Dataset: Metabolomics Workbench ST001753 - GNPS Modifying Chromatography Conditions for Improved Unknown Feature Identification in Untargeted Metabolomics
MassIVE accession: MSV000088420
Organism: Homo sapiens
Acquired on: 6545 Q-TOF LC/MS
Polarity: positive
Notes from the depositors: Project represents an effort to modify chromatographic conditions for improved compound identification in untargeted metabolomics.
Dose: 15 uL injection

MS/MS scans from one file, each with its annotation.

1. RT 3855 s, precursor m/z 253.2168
+++ (above 33% of base peak): 43.0180 [C2H3O+] 55.0548 [C4H7+ (loss of C12H22O2)] 67.0542 [C5H7+ (loss of C11H22O2)] 69.0703 [C5H9+ (loss of C11H20O2)] 81.0700 [C6H9+ (loss of C10H20O2)] 83.0853 [C6H11+ (loss of C10H18O2)] 95.0855 [C7H11+ (loss of C9H18O2)] 97.1003 [C7H13+ (loss of C9H16O2)] 109.1010 [C8H13+ (loss of C8H16O2)]
++ (8-33%): 57.0696 [C4H9+ (loss of C12H20O2)]
-> The ion is C16H29O2+. Confidence 1.00.

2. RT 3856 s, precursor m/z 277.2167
+++ (above 33% of base peak): 79.0546 [C6H7+ (loss of C12H22O2)] 93.0699 [C7H9+ (loss of C11H20O2)] 107.0853 [C8H11+ (loss of C10H18O2)] 121.1014 [C9H13+ (loss of C9H16O2)] 135.1175 [C10H15+ (loss of C8H14O2)]
++ (8-33%): 55.0545 [C4H7+] 67.0545 [C5H7+] 69.0694 [C5H9+] 81.0704 [C6H9+ (loss of C12H20O2)] 95.0853 [C7H11+ (loss of C11H18O2)]
-> C18H30O3, seen as [M+H-H2O]+: FA 18:3;O. Compound class: fatty acid.

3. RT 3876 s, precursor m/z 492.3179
+++ (above 33% of base peak): 69.0703 [C5H9+] 83.0849 [C6H11+] 97.1011 [C7H13+] 245.2252 [C18H29+] 263.2376 281.2471 [C18H33O2+]
++ (8-33%): 111.1172 [C8H15+] 125.1311 141.0192 282.2458
-> Ion C24H46NO9+, likely [M+NH4]+ of C24H42O9; structure open. Class: Fatty Acyls. Confidence 0.91.
Possible structures for C24H42O9 [M+NH4]+ (probability): CCCCCCC(CC=CCCCCCCCC(=O)O)OC1OC(C(=O)O)C(O)C(O)C1O (in silico) 8% | CCCCCCCCC=CC(CCCCCCC(=O)O)OC1OC(C(=O)O)C(O)C(O)C1O (in silico) 3% | none of these 89%

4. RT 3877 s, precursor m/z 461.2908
+++ (above 33% of base peak): 269.1901 [C19H25O+ (loss of C8H16O5)] 287.1998 [C19H27O2+ (loss of C8H14O4)]
++ (8-33%): 173.0956 [C12H13O+] 251.1790 [C19H23+] 288.2023 461.2880 [precursor]
+ (below 8%): 109.1007 [C8H13+] 147.1166 [C11H15+] 155.0863 [C12H11+] 270.1924
-> Ion C27H41O6+, likely [M+H]+ of C27H40O6; structure open. Class: Steroids and steroid derivatives. Confidence 0.96.

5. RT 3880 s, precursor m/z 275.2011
+++ (above 33% of base peak): 67.0544 [C5H7+] 81.0696 [C6H9+ (loss of C12H18O2)] 91.0538 [C7H7+ (loss of C11H20O2)] 95.0853 [C7H11+ (loss of C11H16O2)] 105.0699 [C8H9+ (loss of C10H18O2)] 107.0852 [C8H11+ (loss of C10H16O2)] 119.0839 133.1007 [C10H13+ (loss of C8H14O2)] 145.0997 275.1983 [precursor]
-> Lipid FA 18:4;O (C18H28O3, [M+H-H2O]+), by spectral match. Compound class: fatty acid.

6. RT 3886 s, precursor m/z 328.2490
+++ (above 33% of base peak): 67.0547 [C5H7+] 81.0694 [C6H9+] 95.0848 [C7H11+] 97.1008 [C7H13+] 133.1008 [C10H13+ (loss of C8H21NO4)] 135.1174 [C10H15+ (loss of C8H19NO4)] 163.1097 177.1258 257.1882 275.1989
-> The ion is C18H34NO4+. Confidence 1.00.

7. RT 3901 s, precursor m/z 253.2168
+++ (above 33% of base peak): 57.0700 [C4H9+ (loss of C12H20O2)]
++ (8-33%): 67.0544 [C5H7+ (loss of C11H22O2)] 69.0694 [C5H9+ (loss of C11H20O2)] 81.0696 [C6H9+ (loss of C10H20O2)] 83.0857 [C6H11+ (loss of C10H18O2)] 95.0851 [C7H11+ (loss of C9H18O2)] 109.1008 [C8H13+ (loss of C8H16O2)]
+ (below 8%): 43.0551 [C3H7+] 55.0541 [C4H7+ (loss of C12H22O2)] 127.1109 [C8H15O+ (loss of C8H14O)]
-> The ion is C16H29O2+. Confidence 1.00.
Possible structures for C16H30O3 [M+H-H2O]+ (probability): 9-Oxohexadecanoic acid, CCCCCCCC(=O)CCCCCCCC(=O)O 11% | none of these 89%

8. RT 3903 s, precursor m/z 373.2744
+++ (above 33% of base peak): 337.2529 [C24H33O+ (loss of 2 H2O)] 355.2630 [C24H35O2+ (loss of H2O)]
++ (8-33%): 81.0696 [C6H9+] 107.0858 [C8H11+] 131.0855 [C10H11+] 135.1171 [C10H15+] 161.1307 213.1629 [C16H21+ (loss of C8H16O3)] 319.2392 329.1787
-> The ion is C24H37O3+. Class: Steroids and steroid derivatives. Confidence 1.00.
